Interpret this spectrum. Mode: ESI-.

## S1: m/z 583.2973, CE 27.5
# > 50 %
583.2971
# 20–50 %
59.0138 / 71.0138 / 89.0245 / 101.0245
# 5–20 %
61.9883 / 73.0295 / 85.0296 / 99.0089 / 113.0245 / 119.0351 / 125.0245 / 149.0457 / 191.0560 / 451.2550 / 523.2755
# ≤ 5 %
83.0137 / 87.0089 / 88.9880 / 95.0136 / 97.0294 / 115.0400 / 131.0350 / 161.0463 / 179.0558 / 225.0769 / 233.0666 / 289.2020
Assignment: Ion formula probably C26H47O14-. Confidence 0.63.
Assigned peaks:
59.0138 = C2H3O2-
71.0138 = C3H3O2-
73.0295 = C3H5O2-
83.0137 = C4H3O2-
85.0296 = C4H5O2-
87.0089 = C3H3O3-
88.9880 = C2HO4-
89.0245 = C3H5O3-
95.0136 = C5H3O2-
97.0294 = C5H5O2-
99.0089 = C4H3O3-
101.0245 = C4H5O3-
113.0245 = C5H5O3-
115.0400 = C5H7O3-
119.0351 = C4H7O4-
125.0245 = C6H5O3-
131.0350 = C5H7O4-
149.0457 = C5H9O5-
161.0463 = C6H9O5-
179.0558 = C6H11O6-
191.0560 = C7H11O6-
225.0769 = C11H13O5-
233.0666 = C9H13O7-
289.2020 = C15H29O5-
451.2550 = C21H39O10-
523.2755 = C24H43O12- (C2H4O2 lost)
583.2971 = precursor
